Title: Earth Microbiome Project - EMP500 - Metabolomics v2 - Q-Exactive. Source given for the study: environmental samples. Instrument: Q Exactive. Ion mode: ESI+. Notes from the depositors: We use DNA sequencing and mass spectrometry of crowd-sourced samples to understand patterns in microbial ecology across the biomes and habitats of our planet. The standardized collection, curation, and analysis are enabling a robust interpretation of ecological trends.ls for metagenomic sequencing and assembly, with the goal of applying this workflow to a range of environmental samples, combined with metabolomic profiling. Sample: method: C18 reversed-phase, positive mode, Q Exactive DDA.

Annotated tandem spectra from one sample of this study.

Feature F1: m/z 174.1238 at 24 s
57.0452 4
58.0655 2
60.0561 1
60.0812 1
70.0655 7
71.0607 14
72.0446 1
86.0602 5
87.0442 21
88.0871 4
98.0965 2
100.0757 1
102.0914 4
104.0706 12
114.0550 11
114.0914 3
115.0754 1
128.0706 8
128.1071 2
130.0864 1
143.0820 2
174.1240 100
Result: Ion C7H16N3O2+, likely [M+H]+ of C7H15N3O2; structure open. Estimated probability 0.92.
Peak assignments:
  174.1240 C7H16N3O2+ (precursor)
  143.0820 C6H11N2O2+ (loss of CH5N)
  130.0864 C6H12NO2+ (loss of CH4N2)
  128.0706 C6H10NO2+ (loss of CH6N2)
  115.0754 C6H11O2+ (loss of CH5N3)
  114.0914 C6H12NO+ (loss of CH4N2O)
  114.0550 C5H8NO2+ (loss of C2H8N2)
  104.0706 C4H10NO2+ (loss of C3H6N2)
  102.0914 C5H12NO+ (loss of C2H4N2O)
  100.0757 C5H10NO+ (loss of C2H6N2O)
  98.0965 C6H12N+ (loss of CH4N2O2)
  88.0871 C3H10N3+ (loss of C4H6O2)
  87.0442 C4H7O2+ (loss of C3H9N3)
  86.0602 C4H8NO+ (loss of C3H8N2O)
  72.0446 C3H6NO+
  71.0607 C3H7N2+
  70.0655 C4H8N+
  60.0812 C3H10N+
  58.0655 C3H8N+
  57.0452 C2H5N2+
Structure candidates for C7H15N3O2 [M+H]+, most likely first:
  CN=C(NC)NCCCC(=O)O (in silico) 22%
  something else 78%

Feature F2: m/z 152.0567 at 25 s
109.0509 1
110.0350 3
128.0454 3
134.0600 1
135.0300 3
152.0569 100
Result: Composition C5H6N5O+; not identified further. Likely class: Imidazopyrimidines. Estimated probability 1.00.
Peak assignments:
  152.0569 C5H6N5O+ (precursor)
  135.0300 C5H3N4O+ (loss of NH3)
  110.0350 C4H4N3O+ (loss of CH2N2)
  109.0509 C4H5N4+ (loss of HNCO)

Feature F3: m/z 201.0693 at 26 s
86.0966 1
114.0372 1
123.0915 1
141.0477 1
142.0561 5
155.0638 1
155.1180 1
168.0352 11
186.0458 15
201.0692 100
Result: Ion C8H13N2O2S+, likely [M+H]+ of C8H12N2O2S; structure open. Estimated probability 0.94.
Peak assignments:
  201.0692 C8H13N2O2S+ (precursor)
  186.0458 C7H10N2O2S+•
  168.0352 C7H8N2OS+•
  155.0638 C7H11N2S+ (loss of CH2O2)
  141.0477 C6H9N2S+ (loss of C2H4O2)
  123.0915 C7H11N2+ (loss of CH2O2S)
  86.0966 C5H12N+

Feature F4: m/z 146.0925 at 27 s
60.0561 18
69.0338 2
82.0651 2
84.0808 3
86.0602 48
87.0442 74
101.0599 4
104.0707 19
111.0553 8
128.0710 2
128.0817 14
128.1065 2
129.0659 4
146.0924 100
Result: C5H11N3O2, seen as [M+H]+. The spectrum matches 4-guanidinobutanoic acid, NC(N)=NCCCC(=O)O (MSI level 2).
Peak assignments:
  146.0924 C5H12N3O2+ (precursor)
  129.0659 C5H9N2O2+ (loss of NH3)
  128.0817 C5H10N3O+ (loss of H2O)
  111.0553 C5H7N2O+ (loss of H2O + NH3)
  104.0707 C4H10NO2+ (loss of CH2N2)
  87.0442 C4H7O2+ (piece *CCCC(=O)O)
  86.0602 C4H8NO+ (loss of CH4N2O)
  69.0338 C4H5O+ (loss of CH7N3O)

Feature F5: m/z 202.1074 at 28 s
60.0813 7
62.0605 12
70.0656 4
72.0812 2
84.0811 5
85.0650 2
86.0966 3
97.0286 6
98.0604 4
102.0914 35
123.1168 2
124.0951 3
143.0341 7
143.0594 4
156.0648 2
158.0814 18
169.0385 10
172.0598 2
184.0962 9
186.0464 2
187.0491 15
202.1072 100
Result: Composition C9H16NO4+; not identified further. Estimated probability 0.94.
Peak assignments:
  202.1072 C9H16NO4+ (precursor)
  184.0962 C9H14NO3+ (loss of H2O)
  172.0598 C7H10NO4+ (loss of C2H6)
  158.0814 C7H12NO3+ (loss of C2H4O)
  156.0648 C7H10NO3+ (loss of C2H6O)
  143.0341 C6H7O4+ (loss of C3H9N)
  102.0914 C5H12NO+
  98.0604 C5H8NO+
  97.0286 C5H5O2+
  86.0966 C5H12N+
  85.0650 C5H9O+
  84.0811 C5H10N+
  72.0812 C4H10N+
  70.0656 C4H8N+
  62.0605 C2H8NO+
  60.0813 C3H10N+

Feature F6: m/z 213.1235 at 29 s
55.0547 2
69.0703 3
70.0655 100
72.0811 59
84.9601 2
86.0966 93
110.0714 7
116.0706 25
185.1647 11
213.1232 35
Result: Ion C10H17N2O3+, likely [M+H]+ of C10H16N2O3; structure open. Estimated probability 0.96.
Peak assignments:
  213.1232 C10H17N2O3+ (precursor)
  116.0706 C5H10NO2+ (loss of C5H7NO)
  86.0966 C5H12N+
  72.0811 C4H10N+
  70.0655 C4H8N+
Structure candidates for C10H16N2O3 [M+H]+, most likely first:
  Pro-Pro, O=C(O)C1CCCN1C(=O)C1CCCN1 32%
  something else 68%

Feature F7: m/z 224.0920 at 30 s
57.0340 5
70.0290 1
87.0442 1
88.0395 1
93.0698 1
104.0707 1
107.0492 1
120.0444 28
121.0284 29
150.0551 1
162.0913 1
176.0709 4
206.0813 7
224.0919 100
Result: Ion C11H14NO4+, likely [M+H]+ of C11H13NO4; structure open. Estimated probability 0.88.
Peak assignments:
  224.0919 C11H14NO4+ (precursor)
  206.0813 C11H12NO3+ (loss of H2O)
  176.0709 C10H10NO2+ (loss of CH4O2)
  150.0551 C8H8NO2+ (loss of C3H6O2)
  121.0284 C7H5O2+
  120.0444 C7H6NO+
  57.0340 C3H5O+
Structure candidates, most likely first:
  2-[4,4-bis(hydroxymethyl)-5H-1,3-oxazol-2-yl]phenol, OCC1(CO)COC(c2ccccc2O)=N1 as [M+H]+ 43%
  O=C(NC(CO)(CO)CO)c1ccccc1O as [M+H-H2O]+ 8%
  something else 49%

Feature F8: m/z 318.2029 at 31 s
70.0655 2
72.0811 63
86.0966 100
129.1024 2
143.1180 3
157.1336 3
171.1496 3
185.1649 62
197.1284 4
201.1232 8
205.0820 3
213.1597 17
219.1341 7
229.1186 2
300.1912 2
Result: Ion C14H28N3O5+, likely [M+H]+ of C14H27N3O5; structure open. Estimated probability 0.99.
Peak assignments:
  219.1341 C9H19N2O4+ (loss of C5H9NO)
  213.1597 C11H21N2O2+
  201.1232 C9H17N2O3+
  197.1284 C10H17N2O2+
  185.1649 C10H21N2O+
  86.0966 C5H12N+
  72.0811 C4H10N+
Structure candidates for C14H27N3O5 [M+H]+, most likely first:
  Val-Ile-Ser, CCC(C)C(NC(=O)C(N)C(C)C)C(=O)NC(CO)C(=O)O 13%
  Val-Leu-Ser, CC(C)CC(NC(=O)C(N)C(C)C)C(=O)NC(CO)C(=O)O 6%
  Ile-Val-Ser, CCC(C)C(N)C(=O)NC(C(=O)NC(CO)C(=O)O)C(C)C 6%
  Leu-Val-Ser, CC(C)CC(N)C(=O)NC(C(=O)NC(CO)C(=O)O)C(C)C 3%
  something else 72%

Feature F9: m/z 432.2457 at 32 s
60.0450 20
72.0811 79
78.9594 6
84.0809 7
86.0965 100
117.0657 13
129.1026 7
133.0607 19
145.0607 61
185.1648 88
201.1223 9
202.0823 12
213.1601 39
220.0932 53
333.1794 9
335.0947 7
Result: Ion C18H34N5O7+, likely [M+H]+ of C18H33N5O7; structure open. Estimated probability 0.96.
Peak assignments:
  220.0932 C7H14N3O5+
  213.1601 C11H21N2O2+
  202.0823 C7H12N3O4+
  185.1648 C10H21N2O+
  145.0607 C5H9N2O3+
  133.0607 C4H9N2O3+
  129.1026 C6H13N2O+
  117.0657 C4H9N2O2+
  86.0965 C5H12N+
  84.0809 C5H10N+
  72.0811 C4H10N+
  60.0450 C2H6NO+

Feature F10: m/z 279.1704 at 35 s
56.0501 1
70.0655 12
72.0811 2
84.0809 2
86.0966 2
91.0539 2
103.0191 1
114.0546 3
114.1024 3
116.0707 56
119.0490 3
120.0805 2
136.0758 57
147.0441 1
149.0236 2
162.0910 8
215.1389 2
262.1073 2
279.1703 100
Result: Tentative composition C15H23N2O3+. Another ion of the same compound would help confirm this. Estimated probability 0.73.
Peak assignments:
  279.1703 C15H23N2O3+ (precursor)
  162.0910 C10H12NO+
  149.0236 C8H5O3+
  136.0758 C8H10NO+
  119.0490 C8H7O+
  116.0707 C5H10NO2+
  114.0546 C5H8NO2+
  84.0809 C5H10N+
  70.0655 C4H8N+

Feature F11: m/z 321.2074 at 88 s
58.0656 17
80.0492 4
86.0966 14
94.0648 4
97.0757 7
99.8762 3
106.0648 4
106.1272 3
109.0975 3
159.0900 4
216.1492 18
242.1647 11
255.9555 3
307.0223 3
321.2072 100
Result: Tentative composition C20H25N4+. Estimated probability 0.76.
Peak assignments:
  321.2072 C20H25N4+ (precursor)
  242.1647 C15H20N3+ (loss of C5H5N)
  216.1492 C13H18N3+
  106.0648 C7H8N+
  97.0757 C5H9N2+
  94.0648 C6H8N+
  86.0966 C5H12N+
  80.0492 C5H6N+
  58.0656 C3H8N+

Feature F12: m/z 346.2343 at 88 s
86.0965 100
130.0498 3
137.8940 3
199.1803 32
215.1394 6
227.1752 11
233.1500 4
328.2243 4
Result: Ion C16H32N3O5+, likely [M+H]+ of C16H31N3O5; structure open. Estimated probability 1.00.
Peak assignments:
  233.1500 C10H21N2O4+
  227.1752 C12H23N2O2+
  215.1394 C10H19N2O3+
  199.1803 C11H23N2O+
  86.0965 C5H12N+

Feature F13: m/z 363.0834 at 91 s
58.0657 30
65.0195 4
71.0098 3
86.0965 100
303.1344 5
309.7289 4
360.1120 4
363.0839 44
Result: Not annotated.

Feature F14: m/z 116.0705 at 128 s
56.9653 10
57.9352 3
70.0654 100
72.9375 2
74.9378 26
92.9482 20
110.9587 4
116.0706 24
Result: Proline, O=C(O)C1CCCN1; C5H9NO2, [M+H]+. No standard was run. Likely class: Carboxylic acids and derivatives. Estimated probability 0.96.
Peak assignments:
  116.0706 C5H10NO2+ (precursor)
  70.0654 C4H8N+ pyrrolinium (proline/pyrrolidine immonium)
Structure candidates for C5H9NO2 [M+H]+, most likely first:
  Proline, O=C(O)C1CCCN1 96%
  something else 4%

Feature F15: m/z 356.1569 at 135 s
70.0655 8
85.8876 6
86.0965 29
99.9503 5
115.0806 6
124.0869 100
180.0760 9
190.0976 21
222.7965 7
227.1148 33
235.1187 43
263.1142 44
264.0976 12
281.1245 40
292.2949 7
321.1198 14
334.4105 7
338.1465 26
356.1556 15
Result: Ion C14H22N5O6+, likely [M+H]+ of C14H21N5O6; structure open. Estimated probability 1.00.
Peak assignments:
  356.1556 C14H22N5O6+ (precursor)
  338.1465 C14H20N5O5+ (loss of H2O)
  321.1198 C14H17N4O5+ (loss of H2O + NH3)
  281.1245 C12H17N4O4+ (loss of C2H5NO2)
  264.0976 C12H14N3O4+ (loss of C2H8N2O2)
  263.1142 C12H15N4O3+ (loss of C2H7NO3)
  235.1187 C11H15N4O2+
  190.0976 C10H12N3O+
  180.0760 C8H10N3O2+
  124.0869 C6H10N3+
  86.0965 C5H12N+
  70.0655 C4H8N+
Structure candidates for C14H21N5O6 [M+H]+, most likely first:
  Cn1cnc(CC(NC(=O)C(N)CCC(=O)O)C(=O)NCC(=O)O)c1 (in silico) 18%
  something else 82%

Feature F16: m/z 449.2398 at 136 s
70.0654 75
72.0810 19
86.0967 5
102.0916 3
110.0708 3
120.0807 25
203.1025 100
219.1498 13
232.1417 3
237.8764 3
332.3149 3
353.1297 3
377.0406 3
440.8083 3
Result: Ion C22H33N4O6+, likely [M+H]+ of C22H32N4O6; structure open. Estimated probability 0.99.
Peak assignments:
  219.1498 C13H19N2O+
  203.1025 C8H15N2O4+
  120.0807 C8H10N+
  86.0967 C5H12N+
  72.0810 C4H10N+
  70.0654 C4H8N+
Structure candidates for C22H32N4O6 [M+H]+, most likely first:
  CC(C)C(N)C(=O)NC(Cc1ccccc1)C(=O)N1CCCC1C(=O)NC(CO)C(=O)O (in silico) 21%
  something else 79%

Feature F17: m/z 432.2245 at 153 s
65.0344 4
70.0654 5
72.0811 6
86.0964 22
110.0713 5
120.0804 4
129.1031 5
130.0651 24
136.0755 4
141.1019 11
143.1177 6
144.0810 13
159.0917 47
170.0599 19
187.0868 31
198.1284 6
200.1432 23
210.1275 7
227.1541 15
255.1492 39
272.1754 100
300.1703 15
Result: Ion C21H30N5O5+, likely [M+H]+ of C21H29N5O5; structure open. Estimated probability 0.99.
Peak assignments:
  300.1703 C17H22N3O2+
  272.1754 C16H22N3O+
  255.1492 C16H19N2O+
  227.1541 C15H19N2+
  210.1275 C15H16N+
  200.1432 C14H18N+
  198.1284 C14H16N+
  187.0868 C11H11N2O+
  170.0599 C11H8NO+
  159.0917 C10H11N2+
  144.0810 C10H10N+
  143.1177 C7H15N2O+
  141.1019 C7H13N2O+
  136.0755 C8H10NO+
  130.0651 C9H8N+
  129.1031 C6H13N2O+
  120.0804 C8H10N+
  110.0713 C5H8N3+
  86.0964 C5H12N+
  72.0811 C4H10N+
  70.0654 C4H8N+

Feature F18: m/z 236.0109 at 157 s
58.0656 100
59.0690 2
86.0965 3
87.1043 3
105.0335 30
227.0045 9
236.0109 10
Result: Unassigned.

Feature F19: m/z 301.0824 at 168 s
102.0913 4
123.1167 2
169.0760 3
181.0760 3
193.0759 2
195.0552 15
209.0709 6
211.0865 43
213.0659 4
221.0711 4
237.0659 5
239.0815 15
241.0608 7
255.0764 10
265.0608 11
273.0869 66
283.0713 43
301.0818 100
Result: Ion C15H13N2O5+, likely [M+H]+ of C15H12N2O5; structure open. Estimated probability 0.98.
Peak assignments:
  301.0818 C15H13N2O5+ (precursor)
  283.0713 C15H11N2O4+ (loss of H2O)
  273.0869 C14H13N2O4+ (loss of CO)
  265.0608 C15H9N2O3+ (loss of 2 H2O)
  255.0764 C14H11N2O3+ (loss of CH2O2)
  241.0608 C13H9N2O3+ (loss of C2H4O2)
  239.0815 C14H11N2O2+ (loss of CH2O3)
  237.0659 C14H9N2O2+ (loss of CH2O2 + H2O)
  221.0711 C14H9N2O+ (loss of CH4O4)
  213.0659 C12H9N2O2+ (loss of C3H4O3)
  211.0865 C13H11N2O+ (loss of C2H2O4)
  209.0709 C13H9N2O+ (loss of C2H4O4)
  195.0552 C12H7N2O+
  181.0760 C12H9N2+
  169.0760 C11H9N2+
Structure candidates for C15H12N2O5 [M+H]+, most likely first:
  O=C(O)CC(O)c1nc(C(=O)O)cc2c1[nH]c1ccccc12 (in silico) 19%
  O=C(O)c1cc2c([nH]c3ccccc32)c(CC(O)C(=O)O)n1 (in silico) 3%
  something else 78%

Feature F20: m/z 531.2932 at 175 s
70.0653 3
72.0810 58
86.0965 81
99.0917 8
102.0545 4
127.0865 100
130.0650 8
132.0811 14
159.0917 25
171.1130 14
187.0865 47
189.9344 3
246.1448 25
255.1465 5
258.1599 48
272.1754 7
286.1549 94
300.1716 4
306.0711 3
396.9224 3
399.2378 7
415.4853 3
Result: Ion C26H39N6O6+, likely [M+H]+ of C26H38N6O6; structure open. Estimated probability 0.99.
Peak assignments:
  399.2378 C22H31N4O3+
  286.1549 C16H20N3O2+
  272.1754 C16H22N3O+
  258.1599 C15H20N3O+
  246.1448 C10H20N3O4+
  187.0865 C11H11N2O+
  171.1130 C8H15N2O2+
  159.0917 C10H11N2+
  132.0811 C9H10N+
  130.0650 C9H8N+
  127.0865 C6H11N2O+
  99.0917 C5H11N2+
  86.0965 C5H12N+
  72.0810 C4H10N+

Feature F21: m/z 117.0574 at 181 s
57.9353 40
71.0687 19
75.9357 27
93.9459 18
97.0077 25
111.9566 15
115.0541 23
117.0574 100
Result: No confident match or formula.

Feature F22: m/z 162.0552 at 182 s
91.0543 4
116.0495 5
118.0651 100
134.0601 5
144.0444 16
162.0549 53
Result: C9H7NO2, seen as [M+H]+. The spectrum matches Indole-3-carboxylic acid, O=C(O)c1c[nH]c2ccccc12 (MSI level 2).
Peak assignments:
  162.0549 C9H8NO2+ (precursor)
  144.0444 C9H6NO+ (loss of H2O)
  134.0601 C8H8NO+ (loss of CO)
  118.0651 C8H8N+ (loss of CO2)
  116.0495 C8H6N+ (loss of CH2O2)
  91.0543 C7H7+ (loss of C2HNO2)

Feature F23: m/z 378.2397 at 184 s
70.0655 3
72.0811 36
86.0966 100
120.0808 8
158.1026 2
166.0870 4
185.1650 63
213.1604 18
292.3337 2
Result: Ion C20H32N3O4+, likely [M+H]+ of C20H31N3O4; structure open. Likely class: Polypeptides. Estimated probability 1.00.
Peak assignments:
  213.1604 C11H21N2O2+
  185.1650 C10H21N2O+
  120.0808 C8H10N+
  86.0966 C5H12N+
  72.0811 C4H10N+
Structure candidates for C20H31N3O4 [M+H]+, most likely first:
  Ile-Val-Phe, CCC(C)C(N)C(=O)NC(C(=O)NC(Cc1ccccc1)C(=O)O)C(C)C 44%
  Leu-Val-Phe, CC(C)CC(N)C(=O)NC(C(=O)NC(Cc1ccccc1)C(=O)O)C(C)C 4%
  Val-Ile-Phe, CCC(C)C(NC(=O)C(N)C(C)C)C(=O)NC(Cc1ccccc1)C(=O)O 3%
  something else 49%

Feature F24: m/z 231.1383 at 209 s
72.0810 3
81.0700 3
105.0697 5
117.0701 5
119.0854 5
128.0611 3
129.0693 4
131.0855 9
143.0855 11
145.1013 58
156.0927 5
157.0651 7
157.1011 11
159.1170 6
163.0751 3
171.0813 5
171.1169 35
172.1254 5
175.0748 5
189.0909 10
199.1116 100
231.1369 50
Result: Composition C15H19O2+; not identified further. Estimated probability 1.00.
Peak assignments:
  231.1369 C15H19O2+ (precursor)
  199.1116 C14H15O+ (loss of CH4O)
  189.0909 C12H13O2+ (loss of C3H6)
  175.0748 C11H11O2+ (loss of C4H8)
  171.1169 C13H15+ (loss of C2H4O2)
  171.0813 C12H11O+ (loss of C3H8O)
  159.1170 C12H15+ (loss of C3H4O2)
  157.1011 C12H13+ (loss of C3H6O2)
  157.0651 C11H9O+ (loss of C4H10O)
  145.1013 C11H13+ (loss of C4H6O2)
  143.0855 C11H11+ (loss of C4H8O2)
  131.0855 C10H11+
  119.0854 C9H11+
  117.0701 C9H9+
  105.0697 C8H9+

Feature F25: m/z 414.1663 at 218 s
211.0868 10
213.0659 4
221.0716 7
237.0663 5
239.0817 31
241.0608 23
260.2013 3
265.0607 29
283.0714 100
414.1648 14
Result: Ion C21H24N3O6+, likely [M+H]+ of C21H23N3O6; structure open. Likely class: Harmala alkaloids. Estimated probability 0.93.
Peak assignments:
  414.1648 C21H24N3O6+ (precursor)
  283.0714 C15H11N2O4+
  265.0607 C15H9N2O3+
  241.0608 C13H9N2O3+
  239.0817 C14H11N2O2+
  237.0663 C14H9N2O2+
  221.0716 C14H9N2O+
  211.0868 C13H11N2O+
Structure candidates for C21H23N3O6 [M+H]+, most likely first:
  CC(C)CC(NC(=O)CC(O)c1nc(C(=O)O)cc2c1[nH]c1ccccc12)C(=O)O (in silico) 15%
  CCC(C)C(NC(=O)CC(O)c1nc(C(=O)O)cc2c1[nH]c1ccccc12)C(=O)O (in silico) 3%
  something else 82%
